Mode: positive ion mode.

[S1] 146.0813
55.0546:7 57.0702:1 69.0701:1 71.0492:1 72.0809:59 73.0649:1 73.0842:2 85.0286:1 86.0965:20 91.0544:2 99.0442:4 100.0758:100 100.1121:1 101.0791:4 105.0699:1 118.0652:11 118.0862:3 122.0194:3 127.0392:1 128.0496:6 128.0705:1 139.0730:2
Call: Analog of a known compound (CCCC(NC(C)=O)C(=O)O); mass difference -14.0157, -CH2. 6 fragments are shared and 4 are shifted. So [M+H]+ of C6H11NO3. The link is tentative. RT = 0.7 min.
Annotated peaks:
128.0705 = C6H10NO2+ loss of H2O
118.0862 = C5H12NO2+ loss of CO
100.0758 = C5H10NO+ loss of CH2O2
72.0809 = C4H10N+ loss of C2H2O3
71.0492 = C4H7O+ loss of C2H5NO2
69.0701 = C5H9+ loss of CH3NO3
57.0702 = C4H9+ loss of C2H3NO3
55.0546 = C4H7+ loss of C2H5NO3

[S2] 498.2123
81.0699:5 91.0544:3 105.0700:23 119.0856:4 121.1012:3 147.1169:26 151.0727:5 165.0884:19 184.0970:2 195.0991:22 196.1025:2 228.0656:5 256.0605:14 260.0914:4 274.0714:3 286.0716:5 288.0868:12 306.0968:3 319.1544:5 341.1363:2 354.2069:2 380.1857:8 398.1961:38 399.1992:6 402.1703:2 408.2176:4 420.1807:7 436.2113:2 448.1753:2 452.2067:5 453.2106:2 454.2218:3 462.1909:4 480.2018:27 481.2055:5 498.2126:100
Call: The ion is C27H32NO8+. RT = 3.3 min.
Annotated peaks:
498.2126 = C27H32NO8+ precursor
480.2018 = C27H30NO7+ loss of H2O
462.1909 = C27H28NO6+ loss of 2 H2O
454.2218 = C26H32NO6+ loss of CO2
452.2067 = C26H30NO6+ loss of CH2O2
448.1753 = C26H26NO6+ loss of CH6O2
436.2113 = C26H30NO5+ loss of CH2O3
420.1807 = C25H26NO5+ loss of C2H6O3
408.2176 = C25H30NO4+ loss of C2H2O4
402.1703 = C25H24NO4+ loss of C2H8O4
398.1961 = C23H28NO5+
380.1857 = C23H26NO4+
354.2069 = C22H28NO3+
319.1544 = C18H23O5+
306.0968 = C15H16NO6+
288.0868 = C15H14NO5+
286.0716 = C15H12NO5+
274.0714 = C14H12NO5+
260.0914 = C14H14NO4+
256.0605 = C14H10NO4+
228.0656 = C13H10NO3+
184.0970 = C9H14NO3+
147.1169 = C11H15+
121.1012 = C9H13+
119.0856 = C9H11+
105.0700 = C8H9+
91.0544 = C7H7+
81.0699 = C6H9+

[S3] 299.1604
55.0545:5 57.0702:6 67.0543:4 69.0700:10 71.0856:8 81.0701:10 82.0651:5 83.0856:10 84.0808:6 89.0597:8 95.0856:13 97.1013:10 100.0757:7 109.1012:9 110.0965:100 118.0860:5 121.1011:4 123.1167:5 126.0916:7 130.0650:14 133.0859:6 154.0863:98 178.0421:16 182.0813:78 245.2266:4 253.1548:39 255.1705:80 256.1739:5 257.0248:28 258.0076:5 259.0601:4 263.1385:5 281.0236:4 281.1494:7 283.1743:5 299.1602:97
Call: Likely formula C14H22N2O5 ([M+H]+, ion C14H23N2O5+). RT = 1.6 min.
Annotated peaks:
299.1602 = C14H23N2O5+ precursor
281.1494 = C14H21N2O4+ loss of H2O
263.1385 = C14H19N2O3+ loss of 2 H2O
255.1705 = C13H23N2O3+ loss of CO2
253.1548 = C13H21N2O3+ loss of CH2O2
182.0813 = C9H12NO3+
154.0863 = C8H12NO2+
133.0859 = C6H13O3+
130.0650 = C9H8N+
126.0916 = C7H12NO+
123.1167 = C9H15+
121.1011 = C9H13+
118.0860 = C5H12NO2+
110.0965 = C7H12N+
109.1012 = C8H13+
100.0757 = C5H10NO+
97.1013 = C7H13+
95.0856 = C7H11+
89.0597 = C4H9O2+
84.0808 = C5H10N+
83.0856 = C6H11+
82.0651 = C5H8N+
81.0701 = C6H9+
71.0856 = C5H11+
69.0700 = C5H9+
67.0543 = C5H7+
57.0702 = C4H9+
55.0545 = C4H7+

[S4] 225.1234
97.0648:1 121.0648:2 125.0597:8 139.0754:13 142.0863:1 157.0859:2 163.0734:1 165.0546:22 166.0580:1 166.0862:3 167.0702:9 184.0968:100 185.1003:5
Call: Ion formula probably C11H17N2O3+. RT = 3.4 min.
Annotated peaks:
184.0968 = C9H14NO3+ loss of C2H3N
167.0702 = C9H11O3+ loss of C2H6N2
165.0546 = C9H9O3+ loss of C2H8N2
139.0754 = C8H11O2+ loss of C3H6N2O
125.0597 = C7H9O2+

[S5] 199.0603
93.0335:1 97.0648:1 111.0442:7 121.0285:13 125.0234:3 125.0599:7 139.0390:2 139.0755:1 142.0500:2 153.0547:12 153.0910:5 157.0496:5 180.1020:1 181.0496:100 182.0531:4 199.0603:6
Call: Likely formula C9H10O5 ([M+H]+, ion C9H11O5+). RT = 1.9 min.
Annotated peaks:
199.0603 = C9H11O5+ precursor
181.0496 = C9H9O4+ loss of H2O
157.0496 = C7H9O4+ loss of C2H2O
153.0547 = C8H9O3+ loss of CH2O2
125.0599 = C7H9O2+ loss of C2H2O3
121.0285 = C7H5O2+ loss of C2H6O3
111.0442 = C6H7O2+ loss of C3H4O3

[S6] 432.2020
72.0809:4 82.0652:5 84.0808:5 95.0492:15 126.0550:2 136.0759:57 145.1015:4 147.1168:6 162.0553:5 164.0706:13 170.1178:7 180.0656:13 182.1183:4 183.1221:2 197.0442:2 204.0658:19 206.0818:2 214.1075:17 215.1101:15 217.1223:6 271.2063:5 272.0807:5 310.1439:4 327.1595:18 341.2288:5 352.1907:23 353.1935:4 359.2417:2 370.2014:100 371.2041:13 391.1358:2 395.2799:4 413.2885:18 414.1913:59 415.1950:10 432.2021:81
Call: The ion is C23H30NO7+. RT = 2.6 min.
Annotated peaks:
432.2021 = C23H30NO7+ precursor
414.1913 = C23H28NO6+ loss of H2O
370.2014 = C22H28NO4+ loss of CH2O3
352.1907 = C22H26NO3+ loss of CH4O4
327.1595 = C20H23O4+
310.1439 = C19H20NO3+
271.2063 = C19H27O+
217.1223 = C14H17O2+
214.1075 = C10H16NO4+
204.0658 = C11H10NO3+
182.1183 = C10H16NO2+
180.0656 = C9H10NO3+
170.1178 = C9H16NO2+
164.0706 = C9H10NO2+
162.0553 = C9H8NO2+
147.1168 = C11H15+
136.0759 = C8H10NO+
95.0492 = C6H7O+
84.0808 = C5H10N+
82.0652 = C5H8N+

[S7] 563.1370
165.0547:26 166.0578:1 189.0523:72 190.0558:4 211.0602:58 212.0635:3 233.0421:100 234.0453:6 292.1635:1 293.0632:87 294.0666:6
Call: The ion is C24H28NaO14+. RT = 2.7 min.
Annotated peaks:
293.0632 = C12H14NaO7+
233.0421 = C10H10NaO5+
211.0602 = C10H11O5+
189.0523 = C9H10NaO3+
165.0547 = C9H9O3+

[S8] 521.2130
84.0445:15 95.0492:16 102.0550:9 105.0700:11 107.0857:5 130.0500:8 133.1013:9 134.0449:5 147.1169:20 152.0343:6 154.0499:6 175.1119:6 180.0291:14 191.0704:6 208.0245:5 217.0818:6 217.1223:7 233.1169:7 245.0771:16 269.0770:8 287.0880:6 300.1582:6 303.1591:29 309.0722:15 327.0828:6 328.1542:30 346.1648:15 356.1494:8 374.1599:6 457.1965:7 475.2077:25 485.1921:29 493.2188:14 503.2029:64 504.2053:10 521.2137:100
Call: Ion formula probably C25H33N2O10+. RT = 3.4 min.
Annotated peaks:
521.2137 = C25H33N2O10+ precursor
503.2029 = C25H31N2O9+ loss of H2O
493.2188 = C24H33N2O9+ loss of CO
485.1921 = C25H29N2O8+ loss of 2 H2O
475.2077 = C24H31N2O8+ loss of CH2O2
457.1965 = C24H29N2O7+ loss of CH2O2 + H2O
374.1599 = C20H24NO6+
356.1494 = C20H22NO5+
346.1648 = C19H24NO5+
328.1542 = C19H22NO4+
327.0828 = C13H15N2O8+
309.0722 = C13H13N2O7+
303.1591 = C18H23O4+
287.0880 = C11H15N2O7+
269.0770 = C11H13N2O6+
245.0771 = C9H13N2O6+
233.1169 = C14H17O3+
217.1223 = C14H17O2+
217.0818 = C8H13N2O5+
208.0245 = C9H6NO5+
191.0704 = C11H11O3+
180.0291 = C8H6NO4+
175.1119 = C12H15O+
154.0499 = C7H8NO3+
152.0343 = C7H6NO3+
147.1169 = C11H15+
134.0449 = C4H8NO4+
133.1013 = C10H13+
130.0500 = C5H8NO3+
107.0857 = C8H11+
105.0700 = C8H9+
102.0550 = C4H8NO2+
95.0492 = C6H7O+
84.0445 = C4H6NO+

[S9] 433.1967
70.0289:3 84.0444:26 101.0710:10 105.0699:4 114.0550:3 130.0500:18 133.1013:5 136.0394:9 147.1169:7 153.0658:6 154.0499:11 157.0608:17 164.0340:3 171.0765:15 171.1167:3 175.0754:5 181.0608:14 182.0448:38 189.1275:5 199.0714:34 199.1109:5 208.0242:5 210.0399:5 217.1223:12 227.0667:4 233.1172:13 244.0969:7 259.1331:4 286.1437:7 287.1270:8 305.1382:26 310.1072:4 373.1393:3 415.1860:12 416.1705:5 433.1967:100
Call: Likely formula C22H28N2O7 ([M+H]+, ion C22H29N2O7+). RT = 3.2 min.
Annotated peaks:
433.1967 = C22H29N2O7+ precursor
416.1705 = C22H26NO7+ loss of NH3
415.1860 = C22H27N2O6+ loss of H2O
373.1393 = C19H21N2O6+ loss of C3H8O
305.1382 = C17H21O5+
287.1270 = C17H19O4+
286.1437 = C17H20NO3+
259.1331 = C16H19O3+
244.0969 = C14H14NO3+
233.1172 = C14H17O3+
227.0667 = C9H11N2O5+
217.1223 = C14H17O2+
210.0399 = C9H8NO5+
208.0242 = C9H6NO5+
199.0714 = C8H11N2O4+
189.1275 = C13H17O+
182.0448 = C8H8NO4+
181.0608 = C8H9N2O3+
175.0754 = C11H11O2+
171.1167 = C13H15+
171.0765 = C7H11N2O3+
164.0340 = C8H6NO3+
157.0608 = C6H9N2O3+
154.0499 = C7H8NO3+
153.0658 = C7H9N2O2+
147.1169 = C11H15+
136.0394 = C7H6NO2+
133.1013 = C10H13+
130.0500 = C5H8NO3+
114.0550 = C5H8NO2+
105.0699 = C8H9+
101.0710 = C4H9N2O+
84.0444 = C4H6NO+
70.0289 = C3H4NO+

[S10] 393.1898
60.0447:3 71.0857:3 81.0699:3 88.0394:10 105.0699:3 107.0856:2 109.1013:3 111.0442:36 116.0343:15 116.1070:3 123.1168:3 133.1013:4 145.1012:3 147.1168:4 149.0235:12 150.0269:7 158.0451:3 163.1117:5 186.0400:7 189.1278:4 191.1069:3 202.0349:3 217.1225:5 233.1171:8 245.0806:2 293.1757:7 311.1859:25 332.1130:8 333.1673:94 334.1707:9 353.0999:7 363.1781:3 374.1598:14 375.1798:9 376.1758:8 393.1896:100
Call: Likely formula C19H30O7 ([M+Na]+, ion C19H30NaO7+). RT = 3.3 min.
Annotated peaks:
393.1896 = C19H30NaO7+ precursor
333.1673 = C17H26NaO5+ loss of C2H4O2
311.1859 = C17H27O5+ loss of C2H3NaO2
293.1757 = C17H25O4+
233.1171 = C14H17O3+
217.1225 = C14H17O2+
163.1117 = C11H15O+
149.0235 = C8H5O3+
147.1168 = C11H15+
133.1013 = C10H13+
111.0442 = C6H7O2+

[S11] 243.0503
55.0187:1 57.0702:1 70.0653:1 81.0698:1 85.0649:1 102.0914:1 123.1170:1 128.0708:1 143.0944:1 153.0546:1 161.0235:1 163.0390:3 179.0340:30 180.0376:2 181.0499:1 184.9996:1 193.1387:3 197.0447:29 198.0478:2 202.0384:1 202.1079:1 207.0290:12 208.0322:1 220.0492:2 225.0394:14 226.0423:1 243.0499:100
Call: Likely formula C10H10O7 ([M+H]+, ion C10H11O7+). RT = 0.6 min.
Annotated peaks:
243.0499 = C10H11O7+ precursor
225.0394 = C10H9O6+ loss of H2O
207.0290 = C10H7O5+ loss of 2 H2O
197.0447 = C9H9O5+ loss of CH2O2
179.0340 = C9H7O4+ loss of CH2O2 + H2O
163.0390 = C9H7O3+ loss of CH4O4

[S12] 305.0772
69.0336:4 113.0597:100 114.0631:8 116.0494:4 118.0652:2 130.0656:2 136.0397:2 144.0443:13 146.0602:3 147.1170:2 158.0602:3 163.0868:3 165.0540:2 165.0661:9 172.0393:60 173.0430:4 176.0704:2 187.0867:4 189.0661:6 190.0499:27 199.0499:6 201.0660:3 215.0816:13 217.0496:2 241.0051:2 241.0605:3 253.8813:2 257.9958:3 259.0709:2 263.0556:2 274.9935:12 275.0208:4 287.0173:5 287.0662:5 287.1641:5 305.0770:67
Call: Likely formula C14H12N2O6 ([M+H]+, ion C14H13N2O6+). RT = 1.3 min.
Annotated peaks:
305.0770 = C14H13N2O6+ precursor
287.0662 = C14H11N2O5+ loss of H2O
215.0816 = C12H11N2O2+ loss of C2H2O4
199.0499 = C11H7N2O2+
190.0499 = C10H8NO3+
189.0661 = C10H9N2O2+
172.0393 = C10H6NO2+
165.0661 = C8H9N2O2+
144.0443 = C9H6NO+
113.0597 = C6H9O2+
69.0336 = C4H5O+

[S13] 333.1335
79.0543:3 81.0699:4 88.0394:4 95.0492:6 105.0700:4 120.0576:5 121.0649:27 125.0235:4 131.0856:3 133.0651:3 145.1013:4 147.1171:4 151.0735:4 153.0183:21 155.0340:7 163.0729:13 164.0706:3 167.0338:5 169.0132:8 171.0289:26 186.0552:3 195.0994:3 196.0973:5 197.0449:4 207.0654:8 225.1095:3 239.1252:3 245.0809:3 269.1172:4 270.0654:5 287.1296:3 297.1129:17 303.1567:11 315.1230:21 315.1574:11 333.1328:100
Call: Ion formula probably C18H21O6+. RT = 3.3 min.
Annotated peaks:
333.1328 = C18H21O6+ precursor
315.1230 = C18H19O5+ loss of H2O
297.1129 = C18H17O4+ loss of 2 H2O
269.1172 = C17H17O3+ loss of CH2O2 + H2O
245.0809 = C14H13O4+ loss of C4H8O2
207.0654 = C11H11O4+
197.0449 = C9H9O5+
171.0289 = C7H7O5+
169.0132 = C7H5O5+
167.0338 = C8H7O4+
155.0340 = C7H7O4+
153.0183 = C7H5O4+
147.1171 = C11H15+
145.1013 = C11H13+
133.0651 = C9H9O+
131.0856 = C10H11+
125.0235 = C6H5O3+
121.0649 = C8H9O+
120.0576 = C8H8O+•
105.0700 = C8H9+
95.0492 = C6H7O+
81.0699 = C6H9+
79.0543 = C6H7+

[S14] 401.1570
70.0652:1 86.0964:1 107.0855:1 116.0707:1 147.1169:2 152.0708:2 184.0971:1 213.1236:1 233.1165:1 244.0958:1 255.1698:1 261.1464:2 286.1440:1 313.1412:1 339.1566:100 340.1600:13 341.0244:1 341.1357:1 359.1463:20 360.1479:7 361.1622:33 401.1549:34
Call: Likely formula C20H26O7 ([M+Na]+, ion C20H26NaO7+). RT = 3.3 min.
Annotated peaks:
401.1549 = C20H26NaO7+ precursor
359.1463 = C18H24NaO6+ loss of C2H2O
339.1566 = C19H24NaO4+ loss of CH2O3

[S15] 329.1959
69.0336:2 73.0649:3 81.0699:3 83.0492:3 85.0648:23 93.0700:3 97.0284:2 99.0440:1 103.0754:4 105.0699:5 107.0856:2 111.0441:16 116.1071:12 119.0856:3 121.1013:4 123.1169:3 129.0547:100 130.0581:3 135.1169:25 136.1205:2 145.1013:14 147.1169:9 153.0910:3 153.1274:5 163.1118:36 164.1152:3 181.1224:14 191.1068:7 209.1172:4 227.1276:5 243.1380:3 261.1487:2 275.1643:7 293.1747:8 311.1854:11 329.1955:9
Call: The ion is C17H29O6+. RT = 2.7 min.
Annotated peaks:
329.1955 = C17H29O6+ precursor
311.1854 = C17H27O5+ loss of H2O
293.1747 = C17H25O4+ loss of 2 H2O
275.1643 = C17H23O3+ loss of 3 H2O
227.1276 = C12H19O4+
209.1172 = C12H17O3+
181.1224 = C11H17O2+
163.1118 = C11H15O+
153.1274 = C10H17O+
147.1169 = C11H15+
145.1013 = C11H13+
135.1169 = C10H15+
129.0547 = C6H9O3+
111.0441 = C6H7O2+
105.0699 = C8H9+
85.0648 = C5H9O+

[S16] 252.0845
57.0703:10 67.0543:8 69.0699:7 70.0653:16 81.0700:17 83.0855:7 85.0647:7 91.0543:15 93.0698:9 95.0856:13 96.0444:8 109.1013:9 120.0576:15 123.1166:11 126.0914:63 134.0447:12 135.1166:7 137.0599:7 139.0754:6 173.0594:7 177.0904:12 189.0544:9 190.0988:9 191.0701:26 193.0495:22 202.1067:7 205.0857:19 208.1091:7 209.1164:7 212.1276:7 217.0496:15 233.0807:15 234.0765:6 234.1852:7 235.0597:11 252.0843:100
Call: The ion is C10H15NNaO5+. Another ion of the same compound would help confirm this. RT = 2.1 min.
Annotated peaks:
252.0843 = C10H15NNaO5+ precursor
193.0495 = C10H9O4+ loss of H6NNaO
139.0754 = C8H11O2+
137.0599 = C8H9O2+
134.0447 = C4H8NO4+
126.0914 = C7H12NO+
120.0576 = C8H8O+•
109.1013 = C8H13+
96.0444 = C5H6NO+
95.0856 = C7H11+
93.0698 = C7H9+
91.0543 = C7H7+
85.0647 = C5H9O+
83.0855 = C6H11+
81.0700 = C6H9+
70.0653 = C4H8N+
69.0699 = C5H9+
67.0543 = C5H7+
57.0703 = C4H9+

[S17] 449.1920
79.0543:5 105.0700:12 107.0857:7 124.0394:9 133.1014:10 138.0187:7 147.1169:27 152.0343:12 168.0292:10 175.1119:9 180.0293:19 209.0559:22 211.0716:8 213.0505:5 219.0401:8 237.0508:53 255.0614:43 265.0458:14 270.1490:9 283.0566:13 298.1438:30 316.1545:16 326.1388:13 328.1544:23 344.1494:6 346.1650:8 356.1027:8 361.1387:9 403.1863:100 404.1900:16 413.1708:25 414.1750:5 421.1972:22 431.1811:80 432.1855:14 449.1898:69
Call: Likely formula C22H28N2O8 ([M+H]+, ion C22H29N2O8+). Likely class: Carboxylic acids and derivatives. RT = 3.4 min.
Annotated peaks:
449.1898 = C22H29N2O8+ precursor
431.1811 = C22H27N2O7+ loss of H2O
421.1972 = C21H29N2O7+ loss of CO
413.1708 = C22H25N2O6+ loss of 2 H2O
403.1863 = C21H27N2O6+ loss of CH2O2
361.1387 = C18H21N2O6+ loss of C4H8O2
346.1650 = C19H24NO5+
344.1494 = C19H22NO5+
328.1544 = C19H22NO4+
326.1388 = C19H20NO4+
316.1545 = C18H22NO4+
298.1438 = C18H20NO3+
283.0566 = C11H11N2O7+
270.1490 = C17H20NO2+
265.0458 = C11H9N2O6+
255.0614 = C10H11N2O6+
237.0508 = C10H9N2O5+
219.0401 = C10H7N2O4+
213.0505 = C8H9N2O5+
211.0716 = C9H11N2O4+
209.0559 = C9H9N2O4+
180.0293 = C8H6NO4+
175.1119 = C12H15O+
168.0292 = C7H6NO4+
152.0343 = C7H6NO3+
147.1169 = C11H15+
138.0187 = C6H4NO3+
133.1014 = C10H13+
124.0394 = C6H6NO2+
107.0857 = C8H11+
105.0700 = C8H9+
79.0543 = C6H7+

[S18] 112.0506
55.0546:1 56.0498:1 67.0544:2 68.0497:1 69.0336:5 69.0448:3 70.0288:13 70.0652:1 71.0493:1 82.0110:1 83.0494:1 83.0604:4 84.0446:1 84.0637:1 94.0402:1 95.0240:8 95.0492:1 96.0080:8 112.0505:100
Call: Likely formula C4H5N3O ([M+H]+, ion C4H6N3O+). Likely class: Diazines. RT = 0.3 min.
Candidates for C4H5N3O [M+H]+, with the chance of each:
Isocytosine, Nc1nc(=O)cc[nH]1: 36%
Cytosine, N=c1ccnc(O)[nH]1: 13%
1,3-dihydro-1,3,5-triazepin-2-one, O=C1NC=CN=CN1: 7%
not listed: 44%
Annotated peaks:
112.0505 = C4H6N3O+ precursor
95.0240 = C4H3N2O+ loss of NH3
94.0402 = C4H4N3+ loss of H2O
70.0288 = C3H4NO+ loss of CH2N2
69.0448 = C3H5N2+ loss of HNCO
56.0498 = C3H6N+ loss of CN2O

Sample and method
Organism or sample type: Alternaria
Mass spectrometer: Q Exactive
Study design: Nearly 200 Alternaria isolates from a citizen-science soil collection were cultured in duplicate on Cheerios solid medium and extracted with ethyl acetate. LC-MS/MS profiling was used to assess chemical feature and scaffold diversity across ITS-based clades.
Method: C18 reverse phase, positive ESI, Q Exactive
Extract: ethyl acetate
Material: fungal culture extract
Time: 3 weeks
Dataset: Chemical and Genetic Fungal Diversity
